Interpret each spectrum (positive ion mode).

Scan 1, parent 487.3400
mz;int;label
59.0496;32;C3H7O+
73.0287;100;C3H5O2+
74.0967;27;
81.0701;48;C6H9+
89.0598;73;
93.0700;34;C7H9+
95.0856;52;C7H11+
97.0648;20;C6H9O+
107.0855;52;C8H11+
109.1013;48;C8H13+
111.0805;25;C7H11O+
119.0856;23;C9H11+
121.1013;25;C9H13+
125.0959;27;C8H13O+
127.1117;25;C8H15O+
133.0861;36;
133.1014;24;C10H13+
135.0807;20;C9H11O+
149.0962;22;C10H13O+
287.1629;24;C18H23O3+
451.3224;20;C30H43O3+ (loss of 2 H2O)
469.3319;44;C30H45O4+ (loss of H2O)
ID: Composition C30H47O5+; not identified further. Retention time: 232 s.

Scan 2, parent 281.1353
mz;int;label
59.0496;20;C3H7O+
73.0286;18;C3H5O2+
81.0699;33;C6H9+
87.0441;34;C4H7O2+ (loss of C9H15NaO3)
93.0698;26;C7H9+ (loss of C6H13NaO5)
95.0855;28;C7H11+ (loss of C6H11NaO5)
99.0441;16;C5H7O2+ (loss of C8H15NaO3)
107.0856;30;C8H11+ (loss of C5H11NaO5)
109.0648;27;C7H9O+ (loss of C6H13NaO4)
109.1011;17;C8H13+ (loss of C5H9NaO5)
119.0854;19;C9H11+ (loss of C4H11NaO5)
123.0801;18;C8H11O+ (loss of C5H11NaO4)
125.0960;18;C8H13O+ (loss of C5H9NaO4)
127.1116;19;C8H15O+ (loss of C5H7NaO4)
133.1013;16;C10H13+ (loss of C3H9NaO5)
135.0802;18;C9H11O+ (loss of C4H11NaO4)
149.0596;21;C9H9O2+ (loss of C4H13NaO3)
153.0907;17;C9H13O2+ (loss of C4H9NaO3)
163.0754;23;C10H11O2+ (loss of C3H11NaO3)
245.1529;16;
263.1644;26;
281.1359;100;precursor
ID: Composition C13H22NaO5+; not identified further. This ion alone may not settle the call. Retention time: 185 s.

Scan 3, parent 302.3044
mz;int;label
57.0704;5;C4H9+
69.0702;4;C5H9+
70.0655;4;
71.0858;3;C5H11+
81.0700;6;C6H9+
83.0493;8;C5H7O+
83.0857;4;C6H11+
88.0758;7;
93.0698;3;C7H9+
95.0856;6;C7H11+
106.0864;5;
107.0857;5;C8H11+ (loss of C10H29NO2)
109.1013;4;C8H13+ (loss of C10H27NO2)
121.1013;3;C9H13+ (loss of C9H27NO2)
123.1168;15;C9H15+ (loss of C9H25NO2)
125.0960;4;C8H13O+ (loss of C10H27NO)
133.1010;5;
137.0597;3;
217.1956;4;
235.2057;4;
284.2944;5;C18H38NO+ (loss of H2O)
302.3048;100;precursor
ID: Composition C18H40NO2+; not identified further. Retention time: 234 s.

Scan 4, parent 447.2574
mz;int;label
55.0547;12;C4H7+
67.0546;10;C5H7+
79.0544;6;C6H7+
81.0701;11;C6H9+
83.0857;14;C6H11+
93.0699;11;C7H9+
97.1012;55;C7H13+
107.0855;24;C8H11+
109.1012;6;C8H13+
125.0962;96;C8H13O+
135.0806;16;C9H11O+
153.0911;15;C9H13O2+
171.1019;13;C9H15O3+
189.1122;49;C9H17O4+
203.1278;30;C10H19O4+
209.1173;8;C12H17O3+
227.1280;100;C12H19O4+
245.1383;32;C12H21O5+
259.1539;23;C13H23O5+ (loss of C9H16O4)
397.2224;7;C21H33O7+ (loss of CH6O2)
429.2486;45;C22H37O8+ (loss of H2O)
430.2509;6;
ID: Likely formula C22H38O9 ([M+H]+, ion C22H39O9+). Retention time: 221 s.

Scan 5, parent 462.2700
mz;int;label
59.0497;19;C3H7O+
81.0701;33;C6H9+
93.0698;14;C7H9+
95.0856;36;C7H11+
97.1013;36;C7H13+
99.0441;18;C5H7O2+
105.0699;14;C8H9+
107.0856;32;C8H11+
109.1014;16;C8H13+
123.0805;91;C8H11O+
125.0961;73;C8H13O+
135.0805;19;C9H11O+
141.0910;26;C8H13O2+
151.0754;24;C9H11O2+
153.0911;19;C9H13O2+
187.0967;27;C9H15O4+
189.1122;26;C9H17O4+
203.1277;35;C10H19O4+
227.1281;100;C12H19O4+
243.1227;47;C12H19O5+
259.1539;48;C13H23O5+
427.2328;88;C22H35O8+ (loss of H2O + NH3)
ID: Likely formula C22H36O9 ([M+NH4]+, ion C22H40NO9+). Retention time: 213 s.

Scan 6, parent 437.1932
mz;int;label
67.0545;3;C5H7+
81.0701;4;C6H9+
83.0492;4;C5H7O+
93.0699;5;C7H9+
95.0855;6;C7H11+
99.0440;3;C5H7O2+
107.0856;6;C8H11+
109.0648;4;C7H9O+
109.1013;6;C8H13+
111.0803;3;C7H11O+
119.0856;4;C9H11+
121.1011;5;C9H13+
123.0806;3;C8H11O+
125.0962;3;C8H13O+
133.1013;5;C10H13+
135.0803;3;C9H11O+
135.1167;3;C10H15+
145.1011;3;C11H13+
147.1167;3;C11H15+
151.1117;2;C10H15O+
159.1167;3;C12H15+
437.1919;100;precursor
ID: Likely formula C21H34O7 ([M+K]+, ion C21H34KO7+). Retention time: 233 s.

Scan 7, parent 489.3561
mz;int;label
59.0496;23;C3H7O+
81.0700;23;C6H9+
83.0857;22;C6H11+
93.0700;29;C7H9+
95.0855;31;C7H11+
97.1013;24;C7H13+
107.0856;41;C8H11+
109.1012;28;C8H13+
119.0856;36;C9H11+
121.1012;38;C9H13+
125.0961;52;C8H13O+
133.1011;33;C10H13+
135.1169;36;C10H15+
189.1638;73;C14H21+
207.1745;100;C14H23O+
213.1109;33;
227.1274;70;C12H19O4+
245.1371;35;C12H21O5+
445.3315;33;C28H45O4+ (loss of C2H4O)
453.3368;60;C30H45O3+ (loss of 2 H2O)
455.2272;23;
471.3462;35;C30H47O4+ (loss of H2O)
ID: Composition C30H49O5+; not identified further. Retention time: 192 s.

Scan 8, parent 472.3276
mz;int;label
59.0496;32;C3H7O+
81.0701;30;C6H9+
83.0493;25;C5H7O+
93.0700;45;C7H9+
95.0856;37;C7H11+
99.0441;32;C5H7O2+
107.0855;42;C8H11+
109.1012;34;C8H13+
111.0805;27;C7H11O+
121.1013;27;C9H13+
123.0806;24;C8H11O+
125.0961;56;C8H13O+
133.1011;34;C10H13+
145.1012;28;C11H13+
149.0961;37;C10H13O+
151.1119;31;C10H15O+
153.0911;30;C9H13O2+
167.1066;57;C10H15O2+
183.1018;50;C10H15O3+
195.1016;100;C11H15O3+
277.1798;38;
295.1901;60;C17H27O4+ (loss of C8H19NO3)
ID: Likely formula C25H42O7 ([M+NH4]+, ion C25H46NO7+). Retention time: 223 s.

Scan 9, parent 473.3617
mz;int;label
59.0496;24;C3H7O+
81.0700;33;C6H9+
85.0649;100;C5H9O+
93.0699;34;C7H9+
95.0856;44;C7H11+
99.0441;26;C5H7O2+
107.0855;39;C8H11+
109.0648;22;C7H9O+
109.1012;50;C8H13+
111.0803;25;C7H11O+
119.0855;26;C9H11+
121.1013;30;C9H13+
125.0961;43;C8H13O+
133.1012;32;C10H13+
135.1168;24;C10H15+
145.1013;25;C11H13+
147.1169;27;C11H15+
149.0962;23;C10H13O+
159.1168;23;C12H15+
189.1637;36;C14H21+
207.1746;44;C14H23O+
455.3529;34;C30H47O3+ (loss of H2O)
ID: Composition C30H49O4+; not identified further. Retention time: 193 s.

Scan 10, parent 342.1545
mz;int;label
67.0546;10;C5H7+
81.0700;16;C6H9+
87.0441;42;C4H7O2+
93.0699;12;C7H9+
95.0855;20;C7H11+
99.0441;15;C5H7O2+
101.0708;13;
105.0336;16;C7H5O+
107.0854;14;C8H11+
109.0651;10;C7H9O+
109.1012;16;C8H13+
111.0804;9;C7H11O+
119.0855;11;C9H11+
123.0804;11;C8H11O+
125.0961;14;C8H13O+
137.0962;13;C9H13O+
149.0598;100;C9H9O2+ (loss of C7H15NO5)
153.0911;13;C9H13O2+ (loss of C7H11NO5)
155.1066;9;C9H15O2+ (loss of C7H9NO5)
159.0654;20;C7H11O4+ (loss of C9H13NO3)
163.0754;10;C10H11O2+ (loss of C6H13NO5)
307.1895;10;
ID: Likely formula C16H20O7 ([M+NH4]+, ion C16H24NO7+). Likely class: Benzene and substituted derivatives. Retention time: 205 s.

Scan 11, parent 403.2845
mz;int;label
59.0497;78;C3H7O+
67.0546;41;C5H7+
81.0700;61;C6H9+
83.0855;40;C6H11+
93.0698;52;C7H9+
95.0491;39;C6H7O+
95.0855;100;C7H11+
99.0441;57;C5H7O2+
107.0855;75;C8H11+
109.0649;45;C7H9O+
109.1013;70;C8H13+
111.0806;47;C7H11O+
119.0858;40;C9H11+
121.1013;46;C9H13+
123.0804;58;C8H11O+
125.0962;82;C8H13O+
133.1012;73;C10H13+
137.0963;49;C9H13O+
151.1117;44;C10H15O+
155.1066;39;C9H15O2+
189.1121;39;C9H17O4+
227.1279;43;C12H19O4+ (loss of C13H20)
ID: Composition C25H39O4+; not identified further. Retention time: 196 s.

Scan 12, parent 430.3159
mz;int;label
71.0494;13;C4H7O+
85.0649;14;C5H9O+
93.0699;13;C7H9+
99.0440;18;C5H7O2+
107.0856;18;C8H11+
109.1011;15;C8H13+
123.0805;12;C8H11O+
125.0961;100;C8H13O+
127.1118;26;C8H15O+
133.1013;13;C10H13+
149.0963;13;C10H13O+
151.1118;12;C10H15O+
155.1068;18;C9H15O2+
165.1275;16;C11H17O+
183.1379;11;C11H19O2+
189.1276;14;C13H17O+
193.1589;13;C13H21O+
207.1380;11;C13H19O2+
221.1536;18;C14H21O2+
359.2584;19;C23H35O3+ (loss of H9NO3)
377.2690;50;C23H37O4+ (loss of 2 H2O + NH3)
395.2807;42;C23H39O5+ (loss of H2O + NH3)
ID: Likely formula C23H40O6 ([M+NH4]+, ion C23H44NO6+). Retention time: 208 s.

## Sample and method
Source given for the study: environmental samples
MS platform: Q Exactive
Preparation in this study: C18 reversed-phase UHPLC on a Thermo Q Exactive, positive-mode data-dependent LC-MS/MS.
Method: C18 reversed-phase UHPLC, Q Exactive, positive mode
Project: EMP 500 Metabolomics
Repository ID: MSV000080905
